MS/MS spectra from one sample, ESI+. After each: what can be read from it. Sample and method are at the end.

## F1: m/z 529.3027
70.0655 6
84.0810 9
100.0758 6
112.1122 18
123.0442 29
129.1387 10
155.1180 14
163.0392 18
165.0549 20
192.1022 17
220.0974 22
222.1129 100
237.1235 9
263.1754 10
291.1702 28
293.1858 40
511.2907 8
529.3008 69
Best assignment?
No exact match. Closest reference: Kukoamine B, NCCCN(CCCCNCCCNC(=O)CCc1ccc(O)c(O)c1)C(=O)CCc1ccc(O)c(O)c1 ([M+H]+ 531.3177), shifted by -2.0157 (-H2). Formula C28H40N4O6, [M+H]+. Treat the relationship as a lead only. tR 7.5 min.
Assigned peaks: 70.0655 C4H8N+; 84.0810 C5H10N+; 100.0758 C5H10NO+; 112.1122 C7H14N+; 123.0442 C7H7O2+; 129.1387 C7H17N2+; 163.0392 C9H7O3+; 165.0549 C9H9O3+; 220.0974 C12H14NO3+; 222.1129 C12H16NO3+; 291.1702 C16H23N2O3+; 293.1858 C16H25N2O3+; 529.3008 C28H41N4O6+ (precursor)

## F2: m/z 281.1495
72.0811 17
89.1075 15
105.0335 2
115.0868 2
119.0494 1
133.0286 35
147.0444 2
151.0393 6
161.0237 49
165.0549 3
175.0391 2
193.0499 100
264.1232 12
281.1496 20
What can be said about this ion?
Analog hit: Feruloylputrescine | COc1cc(C=CC(=O)NCCCCN)ccc1O | [M+H]+ | delta +15.9949 | +O. That gives C14H20N2O4 ([M+H]+). Likely change: an extra oxygen (hydroxylated or oxidized form). The link is tentative. tR 7.5 min.
Assigned peaks: 72.0811 C4H10N+; 89.1075 C4H13N2+ loss of C10H8O4; 105.0335 C7H5O+ loss of C7H16N2O3; 115.0868 C5H11N2O+ loss of C9H10O3; 119.0494 C8H7O+ loss of C6H14N2O3; 133.0286 C8H5O2+ loss of C6H16N2O2; 147.0444 C9H7O2+ loss of C5H14N2O2; 151.0393 C8H7O3+ loss of C6H14N2O; 165.0549 C9H9O3+ loss of C5H12N2O; 193.0499 C10H9O4+ loss of C4H12N2; 264.1232 C14H18NO4+ loss of NH3; 281.1496 C14H21N2O4+ (precursor)

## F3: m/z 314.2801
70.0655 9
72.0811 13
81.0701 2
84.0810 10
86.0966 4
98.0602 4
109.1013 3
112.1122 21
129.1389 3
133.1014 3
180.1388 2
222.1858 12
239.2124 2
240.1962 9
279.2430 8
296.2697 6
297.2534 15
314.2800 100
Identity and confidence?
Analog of 3-hydroxylauroyl spermidine (CCCCCCCCCC(O)CC(=O)NCCCCNCCCN); mass difference -30.0470, -C2H6. That gives C17H35N3O2 ([M+H]+). The formula is firmer than the structure. tR 7.6 min.
Assigned peaks: 72.0811 C4H10N+; 84.0810 C5H10N+; 98.0602 C5H8NO+; 112.1122 C7H14N+; 129.1389 C7H17N2+ loss of C10H19NO2; 222.1858 C14H24NO+ loss of C3H12N2O; 240.1962 C14H26NO2+ loss of C3H10N2; 279.2430 C17H31N2O+ loss of H2O + NH3; 296.2697 C17H34N3O+ loss of H2O; 297.2534 C17H33N2O2+ loss of NH3; 314.2800 C17H36N3O2+ (precursor)

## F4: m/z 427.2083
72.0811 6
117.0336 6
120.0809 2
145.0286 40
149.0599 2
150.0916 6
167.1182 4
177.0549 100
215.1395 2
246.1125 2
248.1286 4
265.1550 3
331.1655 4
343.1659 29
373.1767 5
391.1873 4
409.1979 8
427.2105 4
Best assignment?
Ion C20H31N2O8+, likely [M+H]+ of C20H30N2O8; structure open. tR 7.6 min.
Assigned peaks: 72.0811 C4H10N+; 117.0336 C8H5O+; 145.0286 C9H5O2+; 150.0916 C9H12NO+; 177.0549 C10H9O3+; 248.1286 C14H18NO3+ loss of C6H13NO5; 343.1659 C19H23N2O4+ loss of CH8O4; 373.1767 C20H25N2O5+ loss of 3 H2O; 409.1979 C20H29N2O7+ loss of H2O; 427.2105 C20H31N2O8+ (precursor)
Ranked candidates for C20H30N2O8 [M+H]+: COc1cc(C=CC(=O)NCCCCNCC(=O)C(O)C(O)C(O)CO)ccc1O (in silico): 21%; none of these: 79%

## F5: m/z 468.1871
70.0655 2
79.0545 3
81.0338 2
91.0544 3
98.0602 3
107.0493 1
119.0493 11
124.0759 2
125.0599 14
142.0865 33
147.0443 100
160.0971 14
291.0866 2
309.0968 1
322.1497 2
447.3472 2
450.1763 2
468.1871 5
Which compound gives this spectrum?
The ion is C22H30NO10+. Likely class: Cinnamic acids and derivatives. tR 7.6 min.
Assigned peaks: 119.0493 C8H7O+; 125.0599 C7H9O2+; 142.0865 C7H12NO2+; 147.0443 C9H7O2+; 160.0971 C7H14NO3+; 468.1871 C22H30NO10+ (precursor)

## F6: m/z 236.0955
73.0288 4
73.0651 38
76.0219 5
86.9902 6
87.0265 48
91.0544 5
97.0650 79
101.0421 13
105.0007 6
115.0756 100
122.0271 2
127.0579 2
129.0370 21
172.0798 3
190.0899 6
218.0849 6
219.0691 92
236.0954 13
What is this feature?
The ion is C9H18NO4S+. Likely class: Carboxylic acids and derivatives. tR 7.9 min.
Assigned peaks: 73.0651 C4H9O+ loss of C5H9NO3S; 76.0219 C2H6NS+ loss of C7H12O4; 86.9902 C3H3OS+ loss of C6H15NO3; 87.0265 C4H7S+ loss of C5H11NO4; 91.0544 C7H7+ loss of C2H11NO4S; 97.0650 C6H9O+ loss of C3H9NO3S; 101.0421 C5H9S+ loss of C4H9NO4; 105.0007 C3H5O2S+ loss of C6H13NO2; 115.0756 C6H11O2+ loss of C3H7NO2S; 129.0370 C6H9OS+ loss of C3H9NO3; 190.0899 C8H16NO2S+ loss of CH2O2; 218.0849 C9H16NO3S+ loss of H2O; 219.0691 C9H15O4S+ loss of NH3; 236.0954 C9H18NO4S+ (precursor)

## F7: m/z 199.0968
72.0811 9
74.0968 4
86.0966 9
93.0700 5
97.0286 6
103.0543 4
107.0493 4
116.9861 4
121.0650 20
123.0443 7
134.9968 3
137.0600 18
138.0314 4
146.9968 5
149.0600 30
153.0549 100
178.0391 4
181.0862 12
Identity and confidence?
Ion C10H15O4+, likely [M+H]+ of C10H14O4; structure open. tR 8.0 min.
Assigned peaks: 93.0700 C7H9+ loss of C3H6O4; 97.0286 C5H5O2+ loss of C5H10O2; 103.0543 C8H7+ loss of C2H8O4; 121.0650 C8H9O+ loss of C2H6O3; 123.0443 C7H7O2+ loss of C3H8O2; 137.0600 C8H9O2+ loss of C2H6O2; 149.0600 C9H9O2+ loss of CH6O2; 153.0549 C8H9O3+ loss of C2H6O; 181.0862 C10H13O3+ loss of H2O

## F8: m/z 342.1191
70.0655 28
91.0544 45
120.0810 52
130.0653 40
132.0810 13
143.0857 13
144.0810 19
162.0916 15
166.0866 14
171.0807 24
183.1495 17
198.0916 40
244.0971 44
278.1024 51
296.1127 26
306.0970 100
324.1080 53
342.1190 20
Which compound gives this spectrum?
Ion C15H20NO8+, likely [M+H]+ of C15H19NO8; structure open. tR 8.1 min.
Assigned peaks: 70.0655 C4H8N+; 91.0544 C7H7+; 120.0810 C8H10N+; 130.0653 C9H8N+; 132.0810 C9H10N+; 143.0857 C11H11+ loss of C4H9NO8; 144.0810 C10H10N+ loss of C5H10O8; 162.0916 C10H12NO+ loss of C5H8O7; 166.0866 C9H12NO2+ loss of C6H8O6; 171.0807 C12H11O+ loss of C3H9NO7; 198.0916 C13H12NO+ loss of C2H8O7; 244.0971 C14H14NO3+ loss of CH6O5; 278.1024 C14H16NO5+ loss of CH2O2 + H2O; 296.1127 C14H18NO6+ loss of CH2O2; 306.0970 C15H16NO6+ loss of 2 H2O; 324.1080 C15H18NO7+ loss of H2O; 342.1190 C15H20NO8+ (precursor)
Ranked candidates for C15H19NO8 [M+H]+: O=C(O)C(Cc1ccccc1)NCC(=O)C(O)C(O)C(O)C(=O)O: 13%; O=C(O)C(Cc1ccccc1)NC(=O)C1OC(O)C(O)C(O)C1O (in silico): 11%; none of these: 76%

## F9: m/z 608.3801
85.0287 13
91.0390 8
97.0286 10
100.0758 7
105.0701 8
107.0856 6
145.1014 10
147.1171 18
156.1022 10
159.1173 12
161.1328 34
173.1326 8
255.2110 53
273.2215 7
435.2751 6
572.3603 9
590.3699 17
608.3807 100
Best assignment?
The ion is C33H54NO9+. tR 8.3 min.
Assigned peaks: 85.0287 C4H5O2+; 91.0390 C3H7O3+; 97.0286 C5H5O2+; 100.0758 C5H10NO+; 105.0701 C8H9+; 107.0856 C8H11+; 145.1014 C11H13+; 147.1171 C11H15+; 156.1022 C8H14NO2+; 159.1173 C12H15+; 161.1328 C12H17+; 173.1326 C13H17+; 255.2110 C19H27+; 273.2215 C19H29O+; 435.2751 C25H39O6+ loss of C8H15NO3; 572.3603 C33H50NO7+ loss of 2 H2O; 590.3699 C33H52NO8+ loss of H2O; 608.3807 C33H54NO9+ (precursor)

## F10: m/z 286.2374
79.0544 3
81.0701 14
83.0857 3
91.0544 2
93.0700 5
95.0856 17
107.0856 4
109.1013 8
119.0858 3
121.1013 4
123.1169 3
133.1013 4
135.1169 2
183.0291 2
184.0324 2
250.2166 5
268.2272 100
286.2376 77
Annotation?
Ion C16H32NO3+, likely [M+H]+ of C16H31NO3; structure open. tR 8.3 min.
Assigned peaks: 81.0701 C6H9+; 93.0700 C7H9+ loss of C9H23NO3; 95.0856 C7H11+ loss of C9H21NO3; 109.1013 C8H13+ loss of C8H19NO3; 250.2166 C16H28NO+ loss of 2 H2O; 268.2272 C16H30NO2+ loss of H2O; 286.2376 C16H32NO3+ (precursor)

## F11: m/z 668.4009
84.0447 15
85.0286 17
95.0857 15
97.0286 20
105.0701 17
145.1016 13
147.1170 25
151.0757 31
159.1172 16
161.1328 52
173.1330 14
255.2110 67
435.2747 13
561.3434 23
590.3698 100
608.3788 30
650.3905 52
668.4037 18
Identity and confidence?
The ion is C35H58NO11+. Likely class: Steroids and steroid derivatives. tR 8.3 min.
Assigned peaks: 84.0447 C4H6NO+; 85.0286 C4H5O2+; 95.0857 C7H11+; 97.0286 C5H5O2+; 105.0701 C8H9+; 145.1016 C11H13+; 147.1170 C11H15+; 151.0757 C9H11O2+; 159.1172 C12H15+; 161.1328 C12H17+; 173.1330 C13H17+; 255.2110 C19H27+; 435.2747 C25H39O6+; 561.3434 C32H49O8+ loss of C3H9NO3; 590.3698 C33H52NO8+ loss of C2H6O3; 608.3788 C33H54NO9+ loss of C2H4O2; 650.3905 C35H56NO10+ loss of H2O; 668.4037 C35H58NO11+ (precursor)

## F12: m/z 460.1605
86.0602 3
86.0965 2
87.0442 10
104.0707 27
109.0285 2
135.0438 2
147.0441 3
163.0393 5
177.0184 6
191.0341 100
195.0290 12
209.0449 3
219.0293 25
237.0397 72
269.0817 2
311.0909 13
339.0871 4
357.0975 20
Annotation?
The ion is C23H26NO9+. tR 8.3 min.
Assigned peaks: 87.0442 C4H7O2+; 104.0707 C4H10NO2+; 163.0393 C9H7O3+; 177.0184 C9H5O4+; 191.0341 C10H7O4+; 195.0290 C9H7O5+; 219.0293 C11H7O5+; 237.0397 C11H9O6+; 311.0909 C18H15O5+ loss of C5H11NO4; 357.0975 C19H17O7+ loss of C4H9NO2

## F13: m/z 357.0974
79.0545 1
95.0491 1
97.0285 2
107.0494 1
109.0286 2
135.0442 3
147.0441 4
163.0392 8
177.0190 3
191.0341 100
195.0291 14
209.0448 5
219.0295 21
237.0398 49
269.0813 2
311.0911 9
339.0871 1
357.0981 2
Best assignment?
The ion is C19H17O7+. tR 8.3 min.
Assigned peaks: 163.0392 C9H7O3+ loss of C10H10O4; 191.0341 C10H7O4+ loss of C9H10O3; 195.0291 C9H7O5+ loss of C10H10O2; 209.0448 C10H9O5+ loss of C9H8O2; 219.0295 C11H7O5+ loss of C8H10O2; 237.0398 C11H9O6+ loss of C8H8O; 311.0911 C18H15O5+ loss of CH2O2; 357.0981 C19H17O7+ (precursor)

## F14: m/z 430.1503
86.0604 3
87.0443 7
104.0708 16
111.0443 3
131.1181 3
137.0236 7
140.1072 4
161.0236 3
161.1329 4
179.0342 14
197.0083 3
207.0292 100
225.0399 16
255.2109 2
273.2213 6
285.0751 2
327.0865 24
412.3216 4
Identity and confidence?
Ion C22H24NO8+, likely [M+H]+ of C22H23NO8; structure open. tR 8.5 min.
Assigned peaks: 87.0443 C4H7O2+; 104.0708 C4H10NO2+; 137.0236 C7H5O3+; 179.0342 C9H7O4+; 207.0292 C10H7O5+; 225.0399 C10H9O6+; 327.0865 C18H15O6+ loss of C4H9NO2

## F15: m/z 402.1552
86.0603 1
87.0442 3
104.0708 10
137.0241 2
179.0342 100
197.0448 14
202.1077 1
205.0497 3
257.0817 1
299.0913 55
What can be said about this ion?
Ion formula probably C21H24NO7+. tR 8.5 min.
Assigned peaks: 104.0708 C4H10NO2+; 179.0342 C9H7O4+; 197.0448 C9H9O5+; 299.0913 C17H15O5+ loss of C4H9NO2

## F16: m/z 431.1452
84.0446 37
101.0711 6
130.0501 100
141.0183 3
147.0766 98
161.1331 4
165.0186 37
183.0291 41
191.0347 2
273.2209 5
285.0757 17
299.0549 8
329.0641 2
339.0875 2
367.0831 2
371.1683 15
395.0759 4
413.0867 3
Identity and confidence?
Ion C21H23N2O8+, likely [M+H]+ of C21H22N2O8; structure open. tR 8.6 min.
Assigned peaks: 84.0446 C4H6NO+; 101.0711 C4H9N2O+; 130.0501 C5H8NO3+; 147.0766 C5H11N2O3+; 165.0186 C8H5O4+; 183.0291 C8H7O5+; 285.0757 C16H13O5+ loss of C5H10N2O3; 299.0549 C16H11O6+ loss of C5H12N2O2

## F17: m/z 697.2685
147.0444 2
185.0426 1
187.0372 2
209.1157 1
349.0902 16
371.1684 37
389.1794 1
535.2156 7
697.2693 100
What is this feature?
Ion C31H46NaO16+, likely [M+Na]+ of C31H46O16; structure open. Likely class: Fatty Acyls. tR 8.6 min.
Assigned peaks: 147.0444 C9H7O2+; 187.0372 C9H8NaO3+; 349.0902 C15H18NaO8+; 371.1684 C16H28NaO8+; 535.2156 C25H36NaO11+ loss of C6H10O5; 697.2693 C31H46NaO16+ (precursor)

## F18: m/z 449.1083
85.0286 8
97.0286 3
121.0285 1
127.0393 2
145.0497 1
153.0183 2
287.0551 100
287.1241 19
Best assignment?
Putatively Kaempferol-3-O-glucoside (C21H20O11, [M+H]+): c1c(O)cc(O)c2c(=O)c(OC3OC(CO)C(O)C(O)C3O)c(-c3ccc(O)cc3)oc12 Ambiguous: Kaempferol-4'-glucoside (O=c1c(O)c(-c2ccc(OC3OC(CO)C(O)C(O)C3O)cc2)oc2cc(O)cc(O)c12) fits too. tR 8.7 min.
Assigned peaks: 85.0286 C4H5O2+; 97.0286 C5H5O2+; 127.0393 C6H7O3+; 145.0497 C6H9O4+; 287.0551 C15H11O6+ loss of C6H10O5

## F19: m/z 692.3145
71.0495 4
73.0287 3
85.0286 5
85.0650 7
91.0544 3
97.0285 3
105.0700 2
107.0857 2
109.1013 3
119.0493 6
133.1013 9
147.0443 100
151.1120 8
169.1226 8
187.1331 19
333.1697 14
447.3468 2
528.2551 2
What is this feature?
Ion C31H50NO16+, likely [M+NH4]+ of C31H46O16; structure open. tR 8.7 min.
Assigned peaks: 85.0286 C4H5O2+; 85.0650 C5H9O+; 119.0493 C8H7O+; 133.1013 C10H13+; 147.0443 C9H7O2+; 151.1120 C10H15O+; 169.1226 C10H17O2+; 187.1331 C10H19O3+; 333.1697 C19H25O5+

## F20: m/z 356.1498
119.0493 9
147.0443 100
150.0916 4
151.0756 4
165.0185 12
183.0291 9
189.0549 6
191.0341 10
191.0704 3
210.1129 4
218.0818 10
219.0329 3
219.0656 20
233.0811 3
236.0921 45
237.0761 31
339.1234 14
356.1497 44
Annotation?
The ion is C20H22NO5+. tR 8.7 min.
Assigned peaks: 119.0493 C8H7O+; 147.0443 C9H7O2+; 150.0916 C9H12NO+; 151.0756 C9H11O2+; 165.0185 C8H5O4+ loss of C12H17NO; 183.0291 C8H7O5+ loss of C12H15N; 189.0549 C11H9O3+ loss of C9H13NO2; 191.0341 C10H7O4+ loss of C10H15NO; 210.1129 C11H16NO3+ loss of C9H6O2; 218.0818 C12H12NO3+ loss of C8H10O2; 219.0656 C12H11O4+ loss of C8H11NO; 236.0921 C12H14NO4+ loss of C8H8O; 237.0761 C12H13O5+ loss of C8H9N; 339.1234 C20H19O5+ loss of NH3; 356.1497 C20H22NO5+ (precursor)

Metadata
Organism listed for the study: Solanum lycopersicum
Instrument: Q Exactive
Method: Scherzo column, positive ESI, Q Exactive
Extract: methanol-water (1:1)
Title: Tomato Endophyte Positive Mode
Repository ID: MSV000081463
